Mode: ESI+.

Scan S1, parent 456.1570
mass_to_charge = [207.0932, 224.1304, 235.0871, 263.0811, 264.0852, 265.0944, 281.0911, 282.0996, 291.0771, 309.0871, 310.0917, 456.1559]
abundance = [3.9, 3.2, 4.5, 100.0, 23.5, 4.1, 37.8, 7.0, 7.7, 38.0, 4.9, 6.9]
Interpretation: Likely formula C26H21N3O5 ([M+H]+, ion C26H22N3O5+). RT = 5.9 min.
Assigned peaks: m/z 456.1559 precursor; m/z 309.0871 C17H13N2O4+ (C9H9NO lost); m/z 291.0771 C17H11N2O3+ (C9H11NO2 lost); m/z 281.0911 C16H13N2O3+ (C10H9NO2 lost); m/z 263.0811 C16H11N2O2+ (C10H11NO3 lost); m/z 235.0871 C15H11N2O+
Ranked candidates for C26H21N3O5 [M+H]+: O=C(NC(Cc1ccccc1)C(=O)O)c1cc2c([nH]c3ccccc32)c(-c2ccc(CO)o2)n1 (in silico) 0.21; none of these 0.79

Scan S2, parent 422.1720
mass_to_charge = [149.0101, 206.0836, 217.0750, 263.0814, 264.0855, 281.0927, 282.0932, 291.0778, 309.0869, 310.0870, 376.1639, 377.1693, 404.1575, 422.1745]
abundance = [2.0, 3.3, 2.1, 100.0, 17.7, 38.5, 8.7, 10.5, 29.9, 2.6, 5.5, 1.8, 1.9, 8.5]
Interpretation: Likely formula C23H23N3O5 ([M+H]+, ion C23H24N3O5+). Likely class: Harmala alkaloids. RT = 5.9 min.
Assigned peaks: m/z 422.1745 precursor; m/z 309.0869 C17H13N2O4+ (C6H11NO lost); m/z 291.0778 C17H11N2O3+ (C6H13NO2 lost); m/z 281.0927 C16H13N2O3+ (C7H11NO2 lost); m/z 263.0814 C16H11N2O2+ (C7H13NO3 lost)
Ranked candidates for C23H23N3O5 [M+H]+: CC(C)CC(NC(=O)c1cc2c([nH]c3ccccc32)c(-c2ccc(CO)o2)n1)C(=O)O (in silico) 0.11; CCC(C)C(NC(=O)c1cc2c([nH]c3ccccc32)c(-c2ccc(CO)o2)n1)C(=O)O (in silico) 0.08; none of these 0.81

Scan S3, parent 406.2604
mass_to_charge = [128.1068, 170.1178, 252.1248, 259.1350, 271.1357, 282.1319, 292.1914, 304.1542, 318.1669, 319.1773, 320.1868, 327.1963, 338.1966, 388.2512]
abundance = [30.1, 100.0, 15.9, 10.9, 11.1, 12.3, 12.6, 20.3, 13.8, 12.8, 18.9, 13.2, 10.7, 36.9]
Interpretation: Tentative composition C23H36NO5+. Likely class: Prenol lipids. RT = 6.3 min.
Assigned peaks: m/z 388.2512 C23H34NO4+ (H2O lost); m/z 338.1966 C18H28NO5+ (C5H8 lost); m/z 327.1963 C21H27O3+ (C2H9NO2 lost); m/z 320.1868 C18H26NO4+ (C5H10O lost); m/z 319.1773 C18H25NO4+•; m/z 304.1542 C17H22NO4+ (C6H14O lost); m/z 292.1914 C17H26NO3+ (C6H10O2 lost); m/z 252.1248 C13H18NO4+ (C10H18O lost); m/z 170.1178 C9H16NO2+; m/z 128.1068 C7H14NO+
Ranked candidates for C23H35NO5 [M+H]+: CCOC(=O)C1CCCN(CC2C(=O)OC3CC4(C)CCCC(C)C45OC5C32)C1 0.10; CCOC(=O)C1CCN(CC2C(=O)OC3CC4(C)CCCC5(CO5)C4CC32)CC1 0.07; CCOC(=O)C1CCN(CC2C(=O)OC3CC4(C)CCCC(C)C45OC5C32)CC1 0.04; none of these 0.79

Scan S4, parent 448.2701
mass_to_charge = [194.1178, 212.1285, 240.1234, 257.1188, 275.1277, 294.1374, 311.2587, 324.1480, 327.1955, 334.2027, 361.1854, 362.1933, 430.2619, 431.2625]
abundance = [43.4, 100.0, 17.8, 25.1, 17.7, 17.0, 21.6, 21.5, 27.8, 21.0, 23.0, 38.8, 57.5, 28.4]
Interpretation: Composition C25H38NO6+; not identified further. RT = 6.4 min.
Assigned peaks: m/z 430.2619 C25H36NO5+ (H2O lost); m/z 334.2027 C19H28NO4+ (C6H10O2 lost); m/z 327.1955 C21H27O3+ (C4H11NO3 lost); m/z 311.2587 C19H35O3+ (C6H3NO3 lost); m/z 275.1277 C16H19O4+ (C9H19NO2 lost); m/z 257.1188 C16H17O3+ (C9H21NO3 lost); m/z 240.1234 C12H18NO4+; m/z 212.1285 C11H18NO3+; m/z 194.1178 C11H16NO2+

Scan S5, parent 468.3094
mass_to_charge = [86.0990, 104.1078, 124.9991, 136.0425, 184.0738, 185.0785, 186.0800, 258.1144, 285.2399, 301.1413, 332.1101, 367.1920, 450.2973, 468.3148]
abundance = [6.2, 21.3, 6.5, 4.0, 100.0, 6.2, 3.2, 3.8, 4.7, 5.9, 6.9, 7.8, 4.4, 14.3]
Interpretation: Level 3: LPC 14:0 | C22H46NO7P | [M+H]+. RT = 6.4 min.
Assigned peaks: m/z 468.3148 precursor; m/z 450.2973 C22H45NO6P+ (H2O lost); m/z 301.1413 C11H26O7P+ (C11H21N lost); m/z 184.0738 C5H15NO4P+; m/z 124.9991 C2H6O4P+; m/z 104.1078 C5H14NO+

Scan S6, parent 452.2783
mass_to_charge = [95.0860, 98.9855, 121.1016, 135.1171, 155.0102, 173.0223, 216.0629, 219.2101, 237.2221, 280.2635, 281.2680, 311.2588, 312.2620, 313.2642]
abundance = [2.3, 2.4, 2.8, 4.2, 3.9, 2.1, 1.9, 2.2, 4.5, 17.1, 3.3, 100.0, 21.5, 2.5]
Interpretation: LPE 16:1, C21H42NO7P, [M+H]+; lysophosphatidylethanolamine by its class-specific fragments. RT = 6.6 min.
Assigned peaks: m/z 311.2588 C19H35O3+ (C2H8NO4P lost); m/z 280.2635 C18H34NO+ (C3H9O6P lost); m/z 237.2221 C16H29O+; m/z 135.1171 C10H15+

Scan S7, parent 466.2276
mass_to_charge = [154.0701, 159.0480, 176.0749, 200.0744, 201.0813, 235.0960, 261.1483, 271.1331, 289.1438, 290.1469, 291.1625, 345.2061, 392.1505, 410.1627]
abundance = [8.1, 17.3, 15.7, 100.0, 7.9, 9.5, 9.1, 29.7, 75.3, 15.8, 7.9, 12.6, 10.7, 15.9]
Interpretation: Unknown. RT = 6.7 min

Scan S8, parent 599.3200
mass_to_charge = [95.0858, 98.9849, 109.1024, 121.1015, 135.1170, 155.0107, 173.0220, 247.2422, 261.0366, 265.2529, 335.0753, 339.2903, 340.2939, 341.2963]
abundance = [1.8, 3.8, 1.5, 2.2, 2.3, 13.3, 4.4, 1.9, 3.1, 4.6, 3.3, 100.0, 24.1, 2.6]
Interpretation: Likely formula C27H51O12P ([M+H]+, ion C27H52O12P+). Likely class: Glycerophospholipids. RT = 6.9 min.
Assigned peaks: m/z 339.2903 C21H39O3+; m/z 265.2529 C18H33O+; m/z 173.0220 C3H10O6P+; m/z 155.0107 C3H8O5P+

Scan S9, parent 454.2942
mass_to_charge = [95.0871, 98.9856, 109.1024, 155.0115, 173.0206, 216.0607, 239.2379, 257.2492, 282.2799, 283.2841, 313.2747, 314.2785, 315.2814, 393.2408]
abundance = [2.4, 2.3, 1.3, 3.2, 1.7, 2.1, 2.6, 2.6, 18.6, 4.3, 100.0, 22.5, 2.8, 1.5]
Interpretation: Fragments are those of a lysophosphatidylethanolamine. Mass fits LPE 16:0, C21H44NO7P, as [M+H]+. RT = 7.0 min.
Assigned peaks: m/z 313.2747 C19H37O3+ (C2H8NO4P lost); m/z 282.2799 C18H36NO+ (C3H9O6P lost)

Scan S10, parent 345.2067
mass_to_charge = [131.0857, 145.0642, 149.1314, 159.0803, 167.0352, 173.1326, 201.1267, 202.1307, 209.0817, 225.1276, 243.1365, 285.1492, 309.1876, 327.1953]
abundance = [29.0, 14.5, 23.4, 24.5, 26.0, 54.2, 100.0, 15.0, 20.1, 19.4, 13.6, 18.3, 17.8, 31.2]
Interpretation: Composition C21H29O4+; not identified further. RT = 7.0 min.
Assigned peaks: m/z 327.1953 C21H27O3+ (H2O lost); m/z 285.1492 C18H21O3+ (C3H8O lost); m/z 225.1276 C16H17O+ (C5H12O3 lost); m/z 209.0817 C11H13O4+ (C10H16 lost); m/z 201.1267 C14H17O+ (C7H12O3 lost); m/z 173.1326 C13H17+ (C8H12O4 lost); m/z 159.0803 C11H11O+ (C10H18O3 lost); m/z 145.0642 C10H9O+; m/z 131.0857 C10H11+

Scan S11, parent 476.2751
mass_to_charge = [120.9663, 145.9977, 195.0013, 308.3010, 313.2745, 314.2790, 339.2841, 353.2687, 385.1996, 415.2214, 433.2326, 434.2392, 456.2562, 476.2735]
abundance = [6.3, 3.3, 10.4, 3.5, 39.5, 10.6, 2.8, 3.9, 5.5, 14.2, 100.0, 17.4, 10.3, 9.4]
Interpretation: Tentative: LPE 16:0 (C21H44NO7P, [M+Na]+). The spectrum gives chain length, not branching or attachment site. Belongs to lysophosphatidylethanolamine. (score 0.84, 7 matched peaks). RT = 7.0 min.
Assigned peaks: m/z 476.2735 precursor; m/z 433.2326 C19H39NaO7P+ (C2H5N lost); m/z 415.2214 C19H37NaO6P+ (C2H7NO lost); m/z 353.2687 C19H38NaO4+ (C2H6NO3P lost); m/z 313.2745 C19H37O3+ (C2H7NNaO4P lost); m/z 145.9977 C2H6NNaO3P+

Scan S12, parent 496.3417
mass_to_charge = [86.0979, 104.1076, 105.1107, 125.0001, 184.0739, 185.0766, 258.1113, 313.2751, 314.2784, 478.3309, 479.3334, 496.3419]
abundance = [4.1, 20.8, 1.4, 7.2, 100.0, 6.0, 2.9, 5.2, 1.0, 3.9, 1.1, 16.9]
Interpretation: Level 3: LPC 16:0 | C24H50NO7P | [M+H]+. RT = 7.0 min.
Assigned peaks: m/z 496.3419 precursor; m/z 313.2751 C19H37O3+ (C5H14NO4P lost); m/z 184.0739 C5H15NO4P+; m/z 125.0001 C2H6O4P+; m/z 104.1076 C5H14NO+

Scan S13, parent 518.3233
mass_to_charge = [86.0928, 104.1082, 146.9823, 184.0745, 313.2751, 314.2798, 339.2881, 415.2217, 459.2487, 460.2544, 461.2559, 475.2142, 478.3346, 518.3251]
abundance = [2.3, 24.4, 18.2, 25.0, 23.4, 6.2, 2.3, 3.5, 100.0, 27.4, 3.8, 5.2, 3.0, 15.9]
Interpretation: C24H50NO7P, [M+Na]+: LPC 16:0 or an isomer (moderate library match). (lysophosphatidylcholine). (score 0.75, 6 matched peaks). RT = 7.0 min.
Assigned peaks: m/z 518.3251 precursor; m/z 459.2487 C21H41NaO7P+ (C3H9N lost); m/z 415.2217 C19H37NaO6P+ (C5H13NO lost); m/z 313.2751 C19H37O3+; m/z 146.9823 C2H5NaO4P+; m/z 104.1082 C5H14NO+

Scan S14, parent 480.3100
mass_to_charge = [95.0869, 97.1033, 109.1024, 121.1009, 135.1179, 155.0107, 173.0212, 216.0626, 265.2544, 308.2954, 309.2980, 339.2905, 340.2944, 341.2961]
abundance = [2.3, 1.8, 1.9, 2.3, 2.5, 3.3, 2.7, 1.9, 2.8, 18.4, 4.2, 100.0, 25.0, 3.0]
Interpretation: [M+H]+ of LPE 18:1, C23H46NO7P (rule-based lipid annotation). RT = 7.1 min.
Assigned peaks: m/z 339.2905 C21H39O3+ (C2H8NO4P lost); m/z 308.2954 C20H38NO+ (C3H9O6P lost)

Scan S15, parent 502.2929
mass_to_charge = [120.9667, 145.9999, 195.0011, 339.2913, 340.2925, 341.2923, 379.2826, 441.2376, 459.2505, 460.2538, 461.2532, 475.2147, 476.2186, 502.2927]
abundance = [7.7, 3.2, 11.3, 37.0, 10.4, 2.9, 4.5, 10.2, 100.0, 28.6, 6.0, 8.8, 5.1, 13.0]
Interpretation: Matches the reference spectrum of LPE 18:1: C23H46NO7P, ion [M+Na]+. (lysophosphatidylethanolamine). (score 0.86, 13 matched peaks). RT = 7.1 min.
Assigned peaks: m/z 502.2927 precursor; m/z 459.2505 C21H41NaO7P+ (C2H5N lost); m/z 441.2376 C21H39NaO6P+ (C2H7NO lost); m/z 379.2826 C21H40NaO4+ (C2H6NO3P lost); m/z 339.2913 C21H39O3+ (C2H7NNaO4P lost); m/z 145.9999 C4H5NO3P+

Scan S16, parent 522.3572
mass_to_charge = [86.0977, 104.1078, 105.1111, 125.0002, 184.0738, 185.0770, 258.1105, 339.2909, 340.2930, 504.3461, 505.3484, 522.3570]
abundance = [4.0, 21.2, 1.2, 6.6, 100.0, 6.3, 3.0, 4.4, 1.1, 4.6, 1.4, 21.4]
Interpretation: LPC 18:1, C26H52NO7P, [M+H]+; lysophosphatidylcholine by its class-specific fragments. RT = 7.2 min.
Assigned peaks: m/z 522.3570 precursor; m/z 504.3461 C26H51NO6P+ (H2O lost); m/z 339.2909 C21H39O3+ (C5H14NO4P lost); m/z 184.0738 C5H15NO4P+; m/z 125.0002 C2H6O4P+; m/z 104.1078 C5H14NO+

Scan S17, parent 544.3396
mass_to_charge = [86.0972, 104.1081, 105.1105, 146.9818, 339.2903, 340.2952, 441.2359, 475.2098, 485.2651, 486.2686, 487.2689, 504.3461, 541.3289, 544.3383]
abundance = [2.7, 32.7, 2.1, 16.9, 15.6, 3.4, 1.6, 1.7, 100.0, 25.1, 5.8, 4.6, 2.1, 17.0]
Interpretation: Level 3: C26H52NO7P | [M+Na]+ | LPC 18:1 or isomer. Compound class: lysophosphatidylcholine. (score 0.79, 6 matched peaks). RT = 7.2 min.
Assigned peaks: m/z 544.3383 precursor; m/z 485.2651 C23H43NaO7P+ (C3H9N lost); m/z 441.2359 C21H39NaO6P+ (C5H13NO lost); m/z 339.2903 C21H39O3+; m/z 146.9818 C2H5NaO4P+; m/z 104.1081 C5H14NO+; m/z 86.0972 C5H12N+

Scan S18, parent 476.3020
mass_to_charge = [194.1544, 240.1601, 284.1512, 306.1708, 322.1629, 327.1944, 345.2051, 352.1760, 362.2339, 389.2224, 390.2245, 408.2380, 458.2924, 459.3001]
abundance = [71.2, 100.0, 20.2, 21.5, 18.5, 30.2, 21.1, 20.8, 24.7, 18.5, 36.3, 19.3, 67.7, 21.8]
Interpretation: Composition C27H42NO6+; not identified further. RT = 7.2 min.
Assigned peaks: m/z 459.3001 C27H41NO5+•; m/z 458.2924 C27H40NO5+ (H2O lost); m/z 408.2380 C22H34NO6+ (C5H8 lost); m/z 389.2224 C22H31NO5+•; m/z 362.2339 C21H32NO4+ (C6H10O2 lost); m/z 352.1760 C18H26NO6+ (C9H16 lost); m/z 345.2051 C21H29O4+ (C6H13NO2 lost); m/z 327.1944 C21H27O3+ (C6H15NO3 lost); m/z 306.1708 C17H24NO4+ (C10H18O2 lost); m/z 284.1512 C14H22NO5+ (C13H20O lost); m/z 240.1601 C13H22NO3+; m/z 194.1544 C12H20NO+

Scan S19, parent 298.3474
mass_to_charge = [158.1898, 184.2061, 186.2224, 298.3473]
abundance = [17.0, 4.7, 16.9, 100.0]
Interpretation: Composition C20H44N+; not identified further. Likely class: Organonitrogen compounds. RT = 7.3 min.
Assigned peaks: m/z 298.3473 precursor; m/z 186.2224 C12H28N+ (C8H16 lost); m/z 184.2061 C12H26N+ (C8H18 lost); m/z 158.1898 C10H24N+ (C10H20 lost)

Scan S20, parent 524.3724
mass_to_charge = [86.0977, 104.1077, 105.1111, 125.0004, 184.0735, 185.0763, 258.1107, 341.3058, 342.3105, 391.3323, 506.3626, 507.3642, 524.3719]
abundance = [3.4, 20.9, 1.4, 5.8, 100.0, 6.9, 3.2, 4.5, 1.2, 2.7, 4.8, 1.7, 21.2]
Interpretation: LPC 18:0, C26H54NO7P, [M+H]+; lysophosphatidylcholine by its class-specific fragments. RT = 7.6 min.
Assigned peaks: m/z 524.3719 precursor; m/z 506.3626 C26H53NO6P+ (H2O lost); m/z 341.3058 C21H41O3+ (C5H14NO4P lost); m/z 184.0735 C5H15NO4P+; m/z 125.0004 C2H6O4P+; m/z 104.1077 C5H14NO+

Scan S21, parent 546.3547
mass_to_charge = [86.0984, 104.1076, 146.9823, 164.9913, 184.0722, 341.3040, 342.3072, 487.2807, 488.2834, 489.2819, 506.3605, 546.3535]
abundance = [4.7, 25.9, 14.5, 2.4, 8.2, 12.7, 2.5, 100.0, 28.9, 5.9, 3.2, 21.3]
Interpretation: LPC 18:0, C26H54NO7P, [M+Na]+ (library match). Compound class: lysophosphatidylcholine. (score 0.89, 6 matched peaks). RT = 7.7 min.
Assigned peaks: m/z 546.3535 precursor; m/z 487.2807 C23H45NaO7P+ (C3H9N lost); m/z 341.3040 C21H41O3+; m/z 146.9823 C2H5NaO4P+; m/z 104.1076 C5H14NO+

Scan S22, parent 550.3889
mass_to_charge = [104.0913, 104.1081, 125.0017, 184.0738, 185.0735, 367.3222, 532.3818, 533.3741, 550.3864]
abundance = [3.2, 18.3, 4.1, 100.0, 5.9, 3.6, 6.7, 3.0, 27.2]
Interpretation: LPC 20:1, C28H56NO7P, [M+H]+; lysophosphatidylcholine by its class-specific fragments. RT = 7.8 min.
Assigned peaks: m/z 550.3864 precursor; m/z 184.0738 C5H15NO4P+; m/z 104.1081 C5H14NO+

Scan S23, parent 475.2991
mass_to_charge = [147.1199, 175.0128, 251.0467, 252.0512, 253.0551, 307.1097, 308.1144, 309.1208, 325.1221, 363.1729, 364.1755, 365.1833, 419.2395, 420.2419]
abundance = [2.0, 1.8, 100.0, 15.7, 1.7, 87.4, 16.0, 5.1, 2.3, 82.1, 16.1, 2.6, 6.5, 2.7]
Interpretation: Likely formula C28H43O4P ([M+H]+, ion C28H44O4P+). Likely class: Organic phosphoric acids and derivatives. RT = 8.2 min.
Assigned peaks: m/z 363.1729 C20H28O4P+ (C8H16 lost); m/z 307.1097 C16H20O4P+ (C12H24 lost); m/z 251.0467 C12H12O4P+
Ranked candidates for C28H43O4P [M+H]+: bis(2,4-ditert-butylphenyl) hydrogen phosphate, CC(C)(C)c1ccc(OP(=O)(O)Oc2ccc(C(C)(C)C)cc2C(C)(C)C)c(C(C)(C)C)c1 0.30; bis(2,6-ditert-butylphenyl) hydrogen phosphate, CC(C)(C)c1cccc(C(C)(C)C)c1OP(=O)(O)Oc1c(C(C)(C)C)cccc1C(C)(C)C 0.07; CC(C)(C)CC(C)(C)c1ccc(OP(=O)(O)Oc2ccc(C(C)(C)CC(C)(C)C)cc2)cc1 0.04; bis(3,5-ditert-butylphenyl) hydrogen phosphate, CC(C)(C)c1cc(OP(=O)(O)Oc2cc(C(C)(C)C)cc(C(C)(C)C)c2)cc(C(C)(C)C)c1 0.03; none of these 0.56

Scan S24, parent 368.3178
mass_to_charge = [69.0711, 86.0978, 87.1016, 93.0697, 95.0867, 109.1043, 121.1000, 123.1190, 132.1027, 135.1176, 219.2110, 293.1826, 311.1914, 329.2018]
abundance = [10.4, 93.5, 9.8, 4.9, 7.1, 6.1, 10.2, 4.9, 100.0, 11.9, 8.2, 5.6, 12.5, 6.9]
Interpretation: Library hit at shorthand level: FA 16:1 amide of leucine | C22H41NO3 | [M+H]+. Compound class: N-acyl amide. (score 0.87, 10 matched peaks). RT = 8.4 min.
Assigned peaks: m/z 219.2110 C16H27+ (C6H15NO3 lost); m/z 135.1176 C10H15+; m/z 132.1027 C6H14NO2+; m/z 93.0697 C7H9+

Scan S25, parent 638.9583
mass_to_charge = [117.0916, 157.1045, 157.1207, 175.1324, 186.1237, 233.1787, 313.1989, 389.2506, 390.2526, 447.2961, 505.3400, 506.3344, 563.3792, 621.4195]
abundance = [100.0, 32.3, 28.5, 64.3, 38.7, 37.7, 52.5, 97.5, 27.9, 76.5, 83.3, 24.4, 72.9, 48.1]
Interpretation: Unknown. RT = 9.1 min

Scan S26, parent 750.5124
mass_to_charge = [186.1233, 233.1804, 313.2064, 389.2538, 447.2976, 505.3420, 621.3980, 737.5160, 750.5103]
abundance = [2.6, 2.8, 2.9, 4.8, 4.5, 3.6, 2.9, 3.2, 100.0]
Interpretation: No confident match or formula. RT = 9.6 min

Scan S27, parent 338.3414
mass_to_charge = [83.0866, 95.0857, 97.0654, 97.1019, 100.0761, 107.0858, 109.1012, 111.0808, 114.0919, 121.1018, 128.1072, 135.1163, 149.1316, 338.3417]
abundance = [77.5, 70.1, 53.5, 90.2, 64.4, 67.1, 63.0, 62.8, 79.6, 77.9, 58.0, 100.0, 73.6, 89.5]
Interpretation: [M+H]+ of FA 22:1 amide, C22H43NO; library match, given at the level the spectrum supports. Belongs to fatty acid amide. RT = 9.7 min.
Assigned peaks: m/z 338.3417 precursor; m/z 135.1163 C10H15+; m/z 128.1072 C7H14NO+; m/z 121.1018 C9H13+; m/z 114.0919 C6H12NO+; m/z 111.0808 C7H11O+; m/z 109.1012 C8H13+; m/z 107.0858 C8H11+; m/z 100.0761 C5H10NO+; m/z 97.1019 C7H13+; m/z 97.0654 C6H9O+; m/z 95.0857 C7H11+; m/z 83.0866 C6H11+

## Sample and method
Source given for the study: food fermentation metagenome
Mass spectrometer: maXis
Study design: Untargeted metabolomics survey of fermented liquids, beverages and infant formulas from the Global FoodOmics project, extracted with ethanol. The runs cover many different food types with no treatment design; blanks and standard mixes are included.
Preparation in this study: Standard ethanol extraction; C18 reversed-phase UHPLC, Bruker maXis Impact QTOF, positive polarity LC-MS/MS.
This injection: food category: Yeast; extract: ethanol; material: European Ale Yeast; method: C18 RP-UHPLC, positive polarity, maXis Impact
Study: GFOP - Food - Plate18 fermentedLQ
